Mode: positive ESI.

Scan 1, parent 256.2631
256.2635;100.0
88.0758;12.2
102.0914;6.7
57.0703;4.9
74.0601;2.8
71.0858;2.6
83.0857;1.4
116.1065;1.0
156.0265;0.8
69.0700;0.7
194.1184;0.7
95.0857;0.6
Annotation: [M+H]+ of Palmitamide (C16H33NO); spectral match. C(C)CCCCCCCCCCCCCC(N)=O Shorthand FA 16:0 amide. The spectrum does not place double bonds or branches. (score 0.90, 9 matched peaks).
Peaks: 256.2635 = C16H34NO+ (precursor); 116.1065 = C6H14NO+; 102.0914 = C5H12NO+; 95.0857 = C7H11+; 88.0758 = C4H10NO+; 83.0857 = C6H11+; 74.0601 = C3H8NO+; 71.0858 = C5H11+; 69.0700 = C5H9+; 57.0703 = C4H9+

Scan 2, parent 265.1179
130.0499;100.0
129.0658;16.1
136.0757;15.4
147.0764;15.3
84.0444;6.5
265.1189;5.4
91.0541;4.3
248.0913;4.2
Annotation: Level 2: Phenylacetylglutamine | C13H16N2O4 | [M+H]+ | NC(=O)CCC(NC(=O)Cc1ccccc1)C(=O)O. Class: Carboxylic acids and derivatives.
Peaks: 265.1189 = C13H17N2O4+ (precursor); 248.0913 = C13H14NO4+; 147.0764 = C5H11N2O3+ from *NC(CCC(N)=O)C(=O)O; 136.0757 = C8H10NO+ from *NC(=O)Cc1ccccc1; 130.0499 = C5H8NO3+ from *C(CCC(N)=O)C(=O)O; 129.0658 = C5H9N2O2+; 91.0541 = C7H7+ benzyl/tropylium; 84.0444 = C4H6NO+

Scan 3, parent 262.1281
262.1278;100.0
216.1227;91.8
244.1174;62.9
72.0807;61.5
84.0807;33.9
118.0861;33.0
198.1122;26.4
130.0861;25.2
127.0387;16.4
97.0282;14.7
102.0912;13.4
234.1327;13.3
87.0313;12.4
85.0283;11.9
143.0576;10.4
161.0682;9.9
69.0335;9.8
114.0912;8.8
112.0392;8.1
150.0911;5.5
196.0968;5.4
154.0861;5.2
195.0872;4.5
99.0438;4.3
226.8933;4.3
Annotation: Composition C11H20NO6+; not identified further. Likely class: Carboxylic acids and derivatives.
Ranked candidates for C11H21NO7 [M+H-H2O]+: 16% N-(1-Deoxy-1-fructosyl)valine, CC(C)C(NCC1(O)OC(CO)C(O)C1O)C(=O)O; 10% CC(C)C(NCC(=O)C(O)C(O)C(O)CO)C(=O)O; 4% N-(1-deoxy-fructopyranos-1-yl)-valine betaine, CC(C)C(NCC1(O)OCC(O)C(O)C1O)C(=O)O; 70% not listed
Peaks: 262.1278 = C11H20NO6+ (precursor); 244.1174 = C11H18NO5+; 234.1327 = C10H20NO5+; 216.1227 = C10H18NO4+; 198.1122 = C10H16NO3+; 196.0968 = C10H14NO3+; 195.0872 = C7H15O6+; 154.0861 = C8H12NO2+; 150.0911 = C9H12NO+; 130.0861 = C6H12NO2+; 127.0387 = C6H7O3+; 118.0861 = C5H12NO2+; 114.0912 = C6H12NO+; 112.0392 = C5H6NO2+; 102.0912 = C5H12NO+; 99.0438 = C5H7O2+; 97.0282 = C5H5O2+; 85.0283 = C4H5O2+; 84.0807 = C5H10N+; 72.0807 = C4H10N+; 69.0335 = C4H5O+

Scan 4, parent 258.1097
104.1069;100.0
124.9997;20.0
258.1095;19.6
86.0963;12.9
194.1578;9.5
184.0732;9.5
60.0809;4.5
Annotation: [M]+ of Glycero-3-phosphocholine (C8H21NO6P); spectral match. C[N+](C)(C)CCOP(=O)(O)OCC(O)CO. (Lipids and lipid-like molecules > Glycerophospholipids). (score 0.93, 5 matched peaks).
Peaks: 258.1095 = C8H21NO6P+ (precursor); 184.0732 = C5H15NO4P+; 124.9997 = C2H6O4P+; 104.1069 = C5H14NO+; 86.0963 = C5H12N+; 60.0809 = C3H10N+

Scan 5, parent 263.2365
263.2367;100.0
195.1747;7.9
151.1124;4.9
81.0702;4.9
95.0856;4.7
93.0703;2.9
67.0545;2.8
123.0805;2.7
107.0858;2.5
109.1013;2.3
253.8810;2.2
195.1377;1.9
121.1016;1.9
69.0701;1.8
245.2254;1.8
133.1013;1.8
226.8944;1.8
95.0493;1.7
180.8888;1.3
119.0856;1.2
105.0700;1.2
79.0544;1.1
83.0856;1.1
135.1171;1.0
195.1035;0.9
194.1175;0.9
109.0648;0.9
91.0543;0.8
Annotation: Composition C18H31O+; not identified further.
Ranked candidates for C18H30O [M+H]+: 7% 6-octyl-3,4,5,6,7,8-hexahydro-1H-naphthalen-2-one, CCCCCCCCC1CCC2=C(CCC(=O)C2)C1; 7% octadeca-3,5,7-trien-2-one, CCCCCCCCCCC=CC=CC=CC(C)=O; 86% not listed
Peaks: 263.2367 = C18H31O+ (precursor); 195.1747 = C13H23O+; 151.1124 = C10H15O+; 135.1171 = C10H15+; 133.1013 = C10H13+; 123.0805 = C8H11O+; 121.1016 = C9H13+; 119.0856 = C9H11+; 109.1013 = C8H13+; 109.0648 = C7H9O+; 107.0858 = C8H11+; 105.0700 = C8H9+; 95.0856 = C7H11+; 95.0493 = C6H7O+; 93.0703 = C7H9+; 91.0543 = C7H7+; 83.0856 = C6H11+; 81.0702 = C6H9+; 79.0544 = C6H7+; 69.0701 = C5H9+; 67.0545 = C5H7+

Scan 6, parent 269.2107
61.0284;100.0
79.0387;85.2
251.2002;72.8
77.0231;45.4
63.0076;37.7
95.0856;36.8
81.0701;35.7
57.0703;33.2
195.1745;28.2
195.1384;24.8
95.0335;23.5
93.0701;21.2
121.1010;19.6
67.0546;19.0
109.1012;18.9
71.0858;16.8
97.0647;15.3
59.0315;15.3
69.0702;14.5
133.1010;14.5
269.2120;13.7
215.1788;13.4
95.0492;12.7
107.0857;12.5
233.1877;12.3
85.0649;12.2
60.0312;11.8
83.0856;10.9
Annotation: Composition C16H29O3+; not identified further.
Peaks: 269.2120 = C16H29O3+ (precursor); 251.2002 = C16H27O2+; 215.1788 = C16H23+; 195.1745 = C13H23O+; 195.1384 = C12H19O2+; 133.1010 = C10H13+; 121.1010 = C9H13+; 109.1012 = C8H13+; 107.0857 = C8H11+; 97.0647 = C6H9O+; 95.0856 = C7H11+; 95.0492 = C6H7O+; 93.0701 = C7H9+; 85.0649 = C5H9O+; 83.0856 = C6H11+; 81.0701 = C6H9+; 79.0387 = C2H7O3+; 77.0231 = C2H5O3+; 71.0858 = C5H11+; 69.0702 = C5H9+; 67.0546 = C5H7+; 63.0076 = CH3O3+; 61.0284 = C2H5O2+; 57.0703 = C4H9+

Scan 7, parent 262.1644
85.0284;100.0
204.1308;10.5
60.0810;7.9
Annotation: [M+H]+ of CAR 5:0;O, C12H23NO5 (rule-based lipid annotation).
Peaks: 85.0284 = C4H5O2+; 60.0810 = C3H10N+

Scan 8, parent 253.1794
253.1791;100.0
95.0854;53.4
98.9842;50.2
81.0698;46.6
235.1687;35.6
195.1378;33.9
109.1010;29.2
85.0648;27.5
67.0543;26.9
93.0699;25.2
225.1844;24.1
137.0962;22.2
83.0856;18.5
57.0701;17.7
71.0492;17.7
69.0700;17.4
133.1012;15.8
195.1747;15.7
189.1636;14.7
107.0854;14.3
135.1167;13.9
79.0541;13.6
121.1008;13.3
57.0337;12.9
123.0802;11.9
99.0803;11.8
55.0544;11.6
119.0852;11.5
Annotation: Composition C15H25O3+; not identified further.
Peaks: 253.1791 = C15H25O3+ (precursor); 235.1687 = C15H23O2+; 225.1844 = C14H25O2+; 195.1747 = C13H23O+; 195.1378 = C12H19O2+; 189.1636 = C14H21+; 137.0962 = C9H13O+; 135.1167 = C10H15+; 133.1012 = C10H13+; 123.0802 = C8H11O+; 121.1008 = C9H13+; 119.0852 = C9H11+; 109.1010 = C8H13+; 107.0854 = C8H11+; 99.0803 = C6H11O+; 95.0854 = C7H11+; 93.0699 = C7H9+; 85.0648 = C5H9O+; 83.0856 = C6H11+; 81.0698 = C6H9+; 79.0541 = C6H7+; 71.0492 = C4H7O+; 69.0700 = C5H9+; 67.0543 = C5H7+; 57.0701 = C4H9+; 57.0337 = C3H5O+; 55.0544 = C4H7+

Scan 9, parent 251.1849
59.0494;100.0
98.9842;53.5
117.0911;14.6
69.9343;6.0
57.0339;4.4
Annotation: C12H27O5+; most likely C12H26O5 as [M+H]+. No structure assigned. Likely class: Organooxygen compounds.
Ranked candidates for C12H26O5 [M+H]+: 46% Tetrapropylene glycol, CC(O)COC(C)COC(C)COC(C)CO; 10% 3-[3-[3-(3-hydroxypropoxy)propoxy]propoxy]propan-1-ol, OCCCOCCCOCCCOCCCO; 6% CC(O)COCC(C)OC(C)COCC(C)O; 6% CC(O)COC(C)COCC(C)OCC(C)O; 6% 1-[2-[2-(2-hydroxypropoxy)propoxy]propoxy]propan-2-ol, CC(O)COCC(C)OCC(C)OCC(C)O; 26% not listed
Peaks: 117.0911 = C6H13O2+; 59.0494 = C3H7O+; 57.0339 = C3H5O+

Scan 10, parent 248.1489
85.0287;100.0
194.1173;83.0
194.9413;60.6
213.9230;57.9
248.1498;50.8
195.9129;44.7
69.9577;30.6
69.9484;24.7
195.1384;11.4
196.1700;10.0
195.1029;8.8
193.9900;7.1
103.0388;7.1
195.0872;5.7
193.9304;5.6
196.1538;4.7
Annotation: [M+H]+ of CAR 4:0;O, C11H21NO5 (rule-based lipid annotation).
Peaks: 248.1498 = C11H22NO5+ (precursor); 194.1173 = C11H16NO2+; 103.0388 = C4H7O3+; 85.0287 = C4H5O2+

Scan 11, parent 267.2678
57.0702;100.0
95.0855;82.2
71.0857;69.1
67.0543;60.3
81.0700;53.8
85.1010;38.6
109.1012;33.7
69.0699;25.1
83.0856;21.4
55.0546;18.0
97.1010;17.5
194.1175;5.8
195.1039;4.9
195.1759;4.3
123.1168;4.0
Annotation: Composition C18H35O+; not identified further.
Peaks: 123.1168 = C9H15+; 109.1012 = C8H13+; 97.1010 = C7H13+; 95.0855 = C7H11+; 85.1010 = C6H13+; 83.0856 = C6H11+; 81.0700 = C6H9+; 71.0857 = C5H11+; 69.0699 = C5H9+; 67.0543 = C5H7+; 57.0702 = C4H9+; 55.0546 = C4H7+

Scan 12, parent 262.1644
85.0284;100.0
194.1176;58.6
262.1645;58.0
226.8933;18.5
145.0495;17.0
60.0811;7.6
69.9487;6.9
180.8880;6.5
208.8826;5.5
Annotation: Fragments are those of a acylcarnitine. Mass fits CAR 5:0;O, C12H23NO5, as [M+H]+.
Peaks: 262.1645 = C12H24NO5+ (precursor); 194.1176 = C11H16NO2+; 145.0495 = C6H9O4+; 85.0284 = C4H5O2+; 60.0811 = C3H10N+

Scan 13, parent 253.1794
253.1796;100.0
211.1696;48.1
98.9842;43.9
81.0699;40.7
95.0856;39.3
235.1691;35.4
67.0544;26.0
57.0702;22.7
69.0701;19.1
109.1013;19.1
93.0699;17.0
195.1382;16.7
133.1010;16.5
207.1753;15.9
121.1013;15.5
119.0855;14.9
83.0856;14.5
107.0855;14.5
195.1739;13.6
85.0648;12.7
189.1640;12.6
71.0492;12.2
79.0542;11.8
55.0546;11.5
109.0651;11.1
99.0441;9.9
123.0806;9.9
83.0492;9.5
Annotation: Composition C15H25O3+; not identified further.
Peaks: 253.1796 = C15H25O3+ (precursor); 235.1691 = C15H23O2+; 211.1696 = C13H23O2+; 207.1753 = C14H23O+; 195.1739 = C13H23O+; 195.1382 = C12H19O2+; 189.1640 = C14H21+; 133.1010 = C10H13+; 123.0806 = C8H11O+; 121.1013 = C9H13+; 119.0855 = C9H11+; 109.1013 = C8H13+; 109.0651 = C7H9O+; 107.0855 = C8H11+; 99.0441 = C5H7O2+; 95.0856 = C7H11+; 93.0699 = C7H9+; 85.0648 = C5H9O+; 83.0856 = C6H11+; 83.0492 = C5H7O+; 81.0699 = C6H9+; 79.0542 = C6H7+; 71.0492 = C4H7O+; 69.0701 = C5H9+; 67.0544 = C5H7+; 57.0702 = C4H9+; 55.0546 = C4H7+

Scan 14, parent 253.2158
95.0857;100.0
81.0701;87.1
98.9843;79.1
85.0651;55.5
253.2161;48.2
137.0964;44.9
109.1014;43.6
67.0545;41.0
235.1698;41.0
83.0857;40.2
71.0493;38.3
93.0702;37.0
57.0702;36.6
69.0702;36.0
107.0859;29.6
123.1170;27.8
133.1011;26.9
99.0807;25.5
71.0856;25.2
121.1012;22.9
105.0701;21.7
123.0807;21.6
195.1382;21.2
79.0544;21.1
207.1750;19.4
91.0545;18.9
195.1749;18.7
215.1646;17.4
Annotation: Composition C16H29O2+; not identified further.
Peaks: 253.2161 = C16H29O2+ (precursor); 207.1750 = C14H23O+; 195.1749 = C13H23O+; 195.1382 = C12H19O2+; 137.0964 = C9H13O+; 133.1011 = C10H13+; 123.1170 = C9H15+; 123.0807 = C8H11O+; 121.1012 = C9H13+; 109.1014 = C8H13+; 107.0859 = C8H11+; 105.0701 = C8H9+; 99.0807 = C6H11O+; 95.0857 = C7H11+; 93.0702 = C7H9+; 91.0545 = C7H7+; 85.0651 = C5H9O+; 83.0857 = C6H11+; 81.0701 = C6H9+; 79.0544 = C6H7+; 71.0856 = C5H11+; 71.0493 = C4H7O+; 69.0702 = C5H9+; 67.0545 = C5H7+; 57.0702 = C4H9+

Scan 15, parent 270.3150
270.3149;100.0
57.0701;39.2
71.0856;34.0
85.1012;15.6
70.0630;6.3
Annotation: Composition C18H40N+; not identified further. Likely class: Organonitrogen compounds.
Peaks: 270.3149 = C18H40N+ (precursor); 85.1012 = C6H13+; 71.0856 = C5H11+; 57.0701 = C4H9+

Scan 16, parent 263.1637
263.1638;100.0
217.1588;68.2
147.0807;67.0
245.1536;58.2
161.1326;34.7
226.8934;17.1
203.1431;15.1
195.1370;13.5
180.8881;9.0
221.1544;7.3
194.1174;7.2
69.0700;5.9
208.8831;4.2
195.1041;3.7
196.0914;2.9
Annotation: C16H23O3+; most likely C16H22O3 as [M+H]+. No structure assigned.
Peaks: 263.1638 = C16H23O3+ (precursor); 245.1536 = C16H21O2+; 221.1544 = C14H21O2+; 217.1588 = C15H21O+; 203.1431 = C14H19O+; 161.1326 = C12H17+; 147.0807 = C10H11O+; 69.0700 = C5H9+

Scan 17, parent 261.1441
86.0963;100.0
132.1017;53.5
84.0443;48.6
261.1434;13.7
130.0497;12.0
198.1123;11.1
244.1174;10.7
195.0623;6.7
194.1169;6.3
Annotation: [M+H]+ of gamma-Glutamylleucine (C11H20N2O5); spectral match. CC(C)CC(NC(=O)CCC(N)C(=O)O)C(=O)O A positional isomer or stereoisomer could give the same spectrum. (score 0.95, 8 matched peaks).
Peaks: 261.1434 = C11H21N2O5+ (precursor); 244.1174 = C11H18NO5+; 198.1123 = C10H16NO3+; 132.1017 = C6H14NO2+; 130.0497 = C5H8NO3+; 86.0963 = C5H12N+; 84.0443 = C4H6NO+

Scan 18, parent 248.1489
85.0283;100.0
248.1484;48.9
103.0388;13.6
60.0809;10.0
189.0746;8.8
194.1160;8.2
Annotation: C11H21NO5, seen as [M+H]+: CAR 4:0;O. Belongs to acylcarnitine. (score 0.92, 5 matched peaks).
Peaks: 248.1484 = C11H22NO5+ (precursor); 103.0388 = C4H7O3+; 85.0283 = C4H5O2+; 60.0809 = C3H10N+

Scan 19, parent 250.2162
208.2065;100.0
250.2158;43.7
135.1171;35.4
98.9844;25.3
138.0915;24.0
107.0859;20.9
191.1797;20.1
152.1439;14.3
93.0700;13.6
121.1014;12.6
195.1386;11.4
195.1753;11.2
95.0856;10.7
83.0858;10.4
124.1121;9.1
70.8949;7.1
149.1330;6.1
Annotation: Composition C16H28NO+; not identified further.
Peaks: 250.2158 = C16H28NO+ (precursor); 208.2065 = C14H26N+; 195.1753 = C13H23O+; 191.1797 = C14H23+; 152.1439 = C10H18N+; 149.1330 = C11H17+; 138.0915 = C8H12NO+; 135.1171 = C10H15+; 124.1121 = C8H14N+; 121.1014 = C9H13+; 107.0859 = C8H11+; 95.0856 = C7H11+; 93.0700 = C7H9+; 83.0858 = C6H11+

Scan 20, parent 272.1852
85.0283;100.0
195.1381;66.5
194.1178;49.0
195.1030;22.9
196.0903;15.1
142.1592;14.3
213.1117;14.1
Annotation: Composition C14H26NO4+; not identified further.
Peaks: 213.1117 = C11H17O4+; 195.1381 = C12H19O2+; 194.1178 = C11H16NO2+; 142.1592 = C9H20N+; 85.0283 = C4H5O2+

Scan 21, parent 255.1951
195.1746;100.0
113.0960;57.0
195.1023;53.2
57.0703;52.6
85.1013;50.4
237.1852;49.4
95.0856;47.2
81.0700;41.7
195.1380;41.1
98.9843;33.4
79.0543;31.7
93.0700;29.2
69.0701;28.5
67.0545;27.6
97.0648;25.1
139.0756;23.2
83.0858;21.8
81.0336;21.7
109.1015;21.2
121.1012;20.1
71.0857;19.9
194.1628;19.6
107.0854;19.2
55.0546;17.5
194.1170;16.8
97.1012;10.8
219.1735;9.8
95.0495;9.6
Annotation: Composition C15H27O3+; not identified further.
Ranked candidates: 19% 6-Acetoxydihydrotheaspirane, CC(=O)OC1(C)CCCC(C)(C)C12CCC(C)O2 as [M+H]+; 3% 5-[(1S)-1,5-dihydroxyundecyl]oxolan-2-one, CCCCCCC(O)CCCC(O)C1CCC(=O)O1 as [M+H-H2O]+; 78% not listed
Peaks: 237.1852 = C15H25O2+; 219.1735 = C15H23O+; 195.1746 = C13H23O+; 195.1380 = C12H19O2+; 139.0756 = C8H11O2+; 121.1012 = C9H13+; 113.0960 = C7H13O+; 109.1015 = C8H13+; 107.0854 = C8H11+; 97.1012 = C7H13+; 97.0648 = C6H9O+; 95.0856 = C7H11+; 95.0495 = C6H7O+; 93.0700 = C7H9+; 85.1013 = C6H13+; 83.0858 = C6H11+; 81.0700 = C6H9+; 81.0336 = C5H5O+; 79.0543 = C6H7+; 71.0857 = C5H11+; 69.0701 = C5H9+; 67.0545 = C5H7+; 57.0703 = C4H9+; 55.0546 = C4H7+

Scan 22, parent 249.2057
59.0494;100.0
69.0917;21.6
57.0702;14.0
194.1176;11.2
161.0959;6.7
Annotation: C13H29O4+; most likely C13H28O4 as [M+H]+. No structure assigned. Likely class: Organooxygen compounds.
Ranked candidates for C13H28O4 [M+H]+: 11% Tri(propylene glycol) butyl ether, CCCCOCC(C)OCC(C)OCC(C)O; 4% 2-[2-(2-butoxypropoxy)propoxy]propan-1-ol, CCCCOC(C)COC(C)COC(C)CO; 3% 3-[3-(3-butoxypropoxy)propoxy]propan-1-ol, CCCCOCCCOCCCOCCCO; 82% not listed
Peaks: 59.0494 = C3H7O+; 57.0702 = C4H9+
